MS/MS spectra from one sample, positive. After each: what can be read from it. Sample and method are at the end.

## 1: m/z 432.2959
97.1017 10 C7H13+, 107.0860 9 C8H11+,
125.0964 20 C8H13O+, 133.1014 11 C10H13+,
151.1119 15 C10H15O+, 153.0912 26 C9H13O2+,
203.1279 42 C10H19O4+, 269.1901 9 C19H25O+,
287.2007 43 C19H27O2+, 297.1850 9,
305.2113 46 C19H29O3+, 315.1957 36 C20H27O3+,
333.2063 100 C20H29O4+ loss of C2H13NO3, 337.2375 23 C20H33O4+ loss of C2H9NO3,
351.2168 32 C20H31O5+ loss of C2H11NO2, 365.2325 93 C21H33O5+ loss of CH9NO2,
383.2431 23 C21H35O6+ loss of CH7NO, 397.2586 13 C22H37O6+ loss of H2O + NH3
Call: C22H42NO7+; most likely C22H38O7 as [M+NH4]+. No structure assigned. Retention time: 9.1 min.

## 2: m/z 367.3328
81.0706 1, 95.0861 1,
109.1016 1, 291.2798 1 C19H35N2+ loss of C3H8O2,
305.2953 6 C20H37N2+ loss of C2H6O2, 319.3110 12 C21H39N2+ loss of CH4O2,
335.3058 2 C21H39N2O+ loss of CH4O, 349.3218 28 C22H41N2O+ loss of H2O,
367.3323 100 C22H43N2O2+ (precursor)
Call: Tentative composition C22H43N2O2+. Another ion of the same compound would help confirm this. Retention time: 9.1 min.

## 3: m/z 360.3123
76.0401 26 C2H6NO2+, 81.0706 30 C6H9+,
83.0862 16 C6H11+, 88.0400 27 C3H6NO2+,
95.0861 39 C7H11+, 97.1018 16 C7H13+,
106.0504 13 C3H8NO3+, 109.1017 23 C8H13+,
118.0503 100 C4H8NO3+, 121.1015 12 C9H13+,
139.1120 11 C9H15O+, 268.3002 15 C18H38N+ loss of C2H4O4,
293.2111 11, 296.2951 22 C19H38NO+ loss of CH2O2 + H2O,
312.2900 37 C19H38NO2+ loss of CH4O2, 324.2904 25 C20H38NO2+ loss of 2 H2O,
342.3010 93 C20H40NO3+ loss of H2O, 360.3127 67 C20H42NO4+ (precursor)
Call: C20H42NO4+; most likely C20H41NO4 as [M+H]+. No structure assigned. Retention time: 9.1 min.

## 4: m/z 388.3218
83.0862 5 C6H11+, 97.1018 6 C7H13+,
108.0449 5 C6H6NO+, 108.0813 4 C7H10N+,
123.0444 5 C7H7O2+, 131.0494 9 C9H7O+,
137.0599 10 C8H9O2+, 145.0650 6 C10H9O+,
149.0599 59 C9H9O2+, 151.0756 5 C9H11O2+,
161.0599 11 C10H9O2+, 163.0755 20 C10H11O2+,
175.0756 8 C11H11O2+, 177.0911 4 C11H13O2+,
189.0913 5 C12H13O2+, 203.1070 5 C13H15O2+,
371.2950 7 C25H39O2+ loss of NH3, 388.3223 100 C25H42NO2+ (precursor)
Call: Composition C25H42NO2+; not identified further. Retention time: 9.1 min.

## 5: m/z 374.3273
81.0706 12 C6H9+, 83.0862 7 C6H11+,
86.0607 41 C4H8NO+, 90.0556 27 C3H8NO2+,
95.0861 15 C7H11+, 97.1018 7 C7H13+,
102.0555 24 C4H8NO2+, 109.1017 8 C8H13+,
132.0658 73 C5H10NO3+, 280.3002 22 C19H38N+ loss of C2H6O4,
282.3156 22 C19H40N+ loss of C2H4O4, 310.3107 33 C20H40NO+ loss of CH2O2 + H2O,
312.2902 7 C19H38NO2+ loss of C2H6O2, 326.3057 26 C20H40NO2+ loss of CH4O2,
328.3211 22 C20H42NO2+ loss of CH2O2, 338.3054 21 C21H40NO2+ loss of 2 H2O,
356.3161 76 C21H42NO3+ loss of H2O, 374.3277 100 C21H44NO4+ (precursor)
Call: C21H44NO4+; most likely C21H43NO4 as [M+H]+. No structure assigned. Class: Carboxylic acids and derivatives. Retention time: 9.2 min.
Chance of each structure for C21H43NO4 [M+H]+: CCCCCCCCCCCCCCCC(O)C(CO)NC(C)C(=O)O (in silico) (0.20); other (0.80)

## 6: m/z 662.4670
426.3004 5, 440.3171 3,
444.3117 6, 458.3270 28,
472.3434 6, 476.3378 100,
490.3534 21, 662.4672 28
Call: No annotation. Retention time: 9.2 min.

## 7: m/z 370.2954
81.0706 13 C6H9+, 93.0705 3 C7H9+,
95.0861 14 C7H11+, 109.1017 8 C8H13+,
121.1016 5 C9H13+, 123.1172 5 C9H15+,
133.1016 3 C10H13+, 135.1171 4 C10H15+,
147.1170 3 C11H15+, 154.1228 3 C9H16NO+,
158.1541 4 C9H20NO+, 161.1327 3 C12H17+,
261.2214 4 C18H29O+, 279.2319 3 C18H31O2+ loss of C3H9NO2,
296.2586 6 C18H34NO2+ loss of C3H6O2, 328.2849 18 C19H38NO3+ loss of C2H2O,
334.3107 3, 370.2956 100 C21H40NO4+ (precursor)
Call: Composition C21H40NO4+; not identified further. Retention time: 9.2 min.

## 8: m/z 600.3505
84.0815 7 C5H10N+, 86.0607 7 C4H8NO+,
98.9848 7 H4O4P+, 109.0289 7 C6H5O2+,
171.0057 3, 184.0372 3,
207.0056 8 C6H8O6P+, 225.0161 4,
243.0269 5 C6H12O8P+, 266.2845 100 C18H36N+,
268.0582 6 C8H15NO7P+, 284.2950 19 C18H38NO+,
286.0688 30 C8H17NO8P+, 364.2615 15 C18H39NO4P+,
490.2939 4, 508.3040 46 C24H47NO8P+ loss of C3H8O3,
582.3386 5, 600.3442 7
Call: Ion C27H55NO11P+; neutral C27H54NO11P, RDBE 2; structure open. Retention time: 9.2 min.

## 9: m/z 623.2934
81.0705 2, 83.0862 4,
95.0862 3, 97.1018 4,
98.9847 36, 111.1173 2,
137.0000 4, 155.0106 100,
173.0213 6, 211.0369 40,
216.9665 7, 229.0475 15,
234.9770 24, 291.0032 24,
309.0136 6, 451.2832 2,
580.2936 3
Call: Not annotated. Retention time: 9.2 min.

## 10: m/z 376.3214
103.0547 2, 117.0702 2,
123.0444 3 C7H7O2+, 131.0494 10 C9H7O+,
137.0599 5 C8H9O2+, 145.0650 8 C10H9O+,
149.0599 77 C9H9O2+, 151.0755 52 C9H11O2+,
159.0806 9 C11H11O+, 163.0755 38 C10H11O2+,
173.0965 2, 177.0912 14 C11H13O2+,
191.1068 3, 359.2947 15 C24H39O2+ loss of NH3,
376.3214 100 C24H42NO2+ (precursor)
Call: Composition C24H42NO2+; not identified further. Class: Carboxylic acids and derivatives. Retention time: 9.2 min.

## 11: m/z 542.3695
81.0706 54 C6H9+, 93.0706 26 C7H9+,
95.0862 58 C7H11+, 99.0812 43 C6H11O+,
103.0396 33 C4H7O3+, 109.1017 51 C8H13+,
121.1016 25 C9H13+, 139.1120 45 C9H15O+,
151.1121 48 C10H15O+, 155.1068 37 C9H15O2+,
173.1179 55 C9H17O3+, 193.1227 28 C12H17O2+,
275.2010 43 C18H27O2+, 293.2117 100 C18H29O3+,
307.2272 79 C19H31O3+, 320.2222 38 C19H30NO3+,
356.2438 45 C19H34NO5+, 370.2596 47 C20H36NO5+
Call: Composition C29H52NO8+; not identified further. Retention time: 9.2 min.

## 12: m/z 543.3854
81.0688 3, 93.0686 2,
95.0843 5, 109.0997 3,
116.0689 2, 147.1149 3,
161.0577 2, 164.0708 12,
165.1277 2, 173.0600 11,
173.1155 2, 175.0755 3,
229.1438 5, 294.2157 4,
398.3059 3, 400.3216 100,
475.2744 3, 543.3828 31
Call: Unknown. Retention time: 9.3 min.

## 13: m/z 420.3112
81.0706 4 C6H9+, 123.0444 5 C7H7O2+,
137.0601 4 C8H9O2+, 140.0344 12 C6H6NO3+,
147.0442 5 C9H7O2+, 149.0599 10 C9H9O2+,
152.0706 4 C8H10NO2+, 161.0599 8 C10H9O2+,
164.0708 17 C9H10NO2+, 165.0547 5 C9H9O3+,
175.0755 5 C11H11O2+, 181.0498 4 C9H9O4+,
193.0499 11 C10H9O4+, 195.0654 6 C10H11O4+,
357.2786 5 C24H37O2+ loss of CH5NO2, 374.3058 35 C24H40NO2+ loss of CH2O2,
376.3223 4 C24H42NO2+ loss of CO2, 420.3116 100 C25H42NO4+ (precursor)
Call: C25H42NO4+; most likely C25H41NO4 as [M+H]+. No structure assigned. Retention time: 9.3 min.
Chance of each structure for C25H41NO4 [M+H]+: CCCCCCCCCCCCCCCC1NC(C(=O)O)Cc2cc(O)c(O)cc21 (in silico) (0.16); other (0.84)

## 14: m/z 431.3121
83.0862 4 C6H11+, 88.0400 4,
95.0861 4, 97.1017 5 C7H13+,
106.0503 47 C3H8NO3+, 116.0346 17 C4H6NO3+,
121.1015 3, 135.1170 3,
145.0609 100 C5H9N2O3+, 163.0715 9 C5H11N2O4+,
187.0715 5 C7H11N2O4+, 233.2266 5 C17H29+,
251.2373 5 C17H31O+, 280.2637 21 C18H34NO+,
298.2742 26 C18H36NO2+, 326.2691 31 C19H36NO3+,
395.2907 14 C22H39N2O4+ loss of 2 H2O, 413.3012 28 C22H41N2O5+ loss of H2O
Call: C22H43N2O6+; most likely C22H42N2O6 as [M+H]+. No structure assigned. Class: Carboxylic acids and derivatives. Retention time: 9.3 min.
Chance of each structure for C22H42N2O6 [M+H]+: N-3-hydroxy-13-methyl-hexadecanoyl glycyl-serine, CC(C)CCCCCCCCCCCC(O)CC(=O)NCC(=O)NC(CO)C(=O)O (0.30); CCCCCCCCCCCCCCC(O)CC(=O)NCC(=O)NC(CO)C(=O)O (in silico) (0.03); CCCC(C)CCCCCCCCCC(O)CC(=O)NCC(=O)NC(CO)C(=O)O (0.03); other (0.64)

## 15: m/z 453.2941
110.0217 2 C3H5NNaO2+, 128.0321 14 C3H7NNaO3+,
140.0319 1, 227.0638 1 C7H12N2NaO5+,
348.2513 2 C19H35NNaO3+, 366.2616 19 C19H37NNaO4+ loss of C3H5NO2,
391.2937 1 C21H40N2NaO3+ loss of CH2O3, 435.2833 8 C22H40N2NaO5+ loss of H2O,
453.2939 100 C22H42N2NaO6+ (precursor)
Call: C22H42N2NaO6+; most likely C22H42N2O6 as [M+Na]+. No structure assigned. Class: Carboxylic acids and derivatives. Retention time: 9.3 min.
Chance of each structure for C22H42N2O6 [M+Na]+: N-3-hydroxy-13-methyl-hexadecanoyl glycyl-serine, CC(C)CCCCCCCCCCCC(O)CC(=O)NCC(=O)NC(CO)C(=O)O (0.44); CCCCCCCCCCCCCCC(O)CC(=O)NCC(=O)NC(CO)C(=O)O (in silico) (0.05); other (0.51)

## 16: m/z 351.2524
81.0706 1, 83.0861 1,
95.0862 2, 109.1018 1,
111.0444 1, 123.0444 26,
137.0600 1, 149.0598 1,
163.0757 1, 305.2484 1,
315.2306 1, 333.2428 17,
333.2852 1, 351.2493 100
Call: No confident match or formula. Retention time: 9.3 min.

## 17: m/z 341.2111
79.0549 3 C6H7+, 81.0706 11 C6H9+,
83.0862 7 C6H11+, 93.0706 4 C7H9+,
95.0862 14 C7H11+, 97.1018 9 C7H13+,
99.0811 4 C6H11O+, 100.0763 6,
107.0862 5 C8H11+, 109.1016 7 C8H13+,
111.0809 3 C7H11O+, 121.1015 5 C9H13+,
125.0964 6 C8H13O+, 133.1014 4 C10H13+,
277.2090 10, 291.1956 6 C18H27O3+ loss of C4H2,
323.1952 6, 341.2120 100 C22H29O3+ (precursor)
Call: Composition C22H29O3+; not identified further. Retention time: 9.3 min.
Chance of each structure for C22H30O4 [M+H-H2O]+: delta(9)-Tetrahydrocannabinolic acid, CCCCCc1cc2c(c(O)c1C(=O)O)C1C=C(C)CCC1C(C)(C)O2 (0.15); other (0.85)

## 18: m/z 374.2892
81.0706 15 C6H9+, 95.0861 17 C7H11+,
109.1017 10 C8H13+, 119.0859 11 C9H11+,
121.1016 12 C9H13+, 133.1015 15 C10H13+,
135.1171 10 C10H15+, 145.1014 14 C11H13+,
147.1171 13 C11H15+, 149.0963 15 C10H13O+,
159.1171 13 C12H15+, 173.1327 11 C13H17+,
239.1796 11, 257.1902 17 C18H25O+,
275.2009 100 C18H27O2+ loss of C2H13NO3, 289.2165 27 C19H29O2+ loss of CH11NO3,
307.2271 48 C19H31O3+ loss of CH9NO2, 356.2667 28
Call: C20H40NO5+; most likely C20H36O5 as [M+NH4]+. No structure assigned. Class: Fatty Acyls. Retention time: 9.3 min.

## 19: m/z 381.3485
114.0918 1 C6H12NO+, 305.2957 1,
319.3109 7 C21H39N2+ loss of C2H6O2, 333.3266 13 C22H41N2+ loss of CH4O2,
349.3219 2 C22H41N2O+ loss of CH4O, 363.3374 25 C23H43N2O+ loss of H2O,
381.3477 100 C23H45N2O2+ (precursor)
Call: Composition C23H45N2O2+; not identified further. Retention time: 9.4 min.

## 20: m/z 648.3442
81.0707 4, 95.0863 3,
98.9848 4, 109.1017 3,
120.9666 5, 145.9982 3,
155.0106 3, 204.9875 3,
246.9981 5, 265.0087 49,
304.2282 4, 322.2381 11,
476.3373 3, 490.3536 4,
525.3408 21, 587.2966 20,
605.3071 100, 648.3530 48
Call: Not annotated. Retention time: 9.4 min.

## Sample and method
Species: Mus musculus
Instrument: Q Exactive
Preparation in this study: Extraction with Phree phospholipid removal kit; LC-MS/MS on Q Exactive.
Study design: Non-targeted metabolomics of mouse fecal and plasma samples from a prebiotic (inulin) feeding study.
Treatment: inulin prebiotic
Material: feces
Extract: Phree phospholipid removal kit
Dataset: Plasma and Fecal Samples
Keywords: metabolomics, plasma
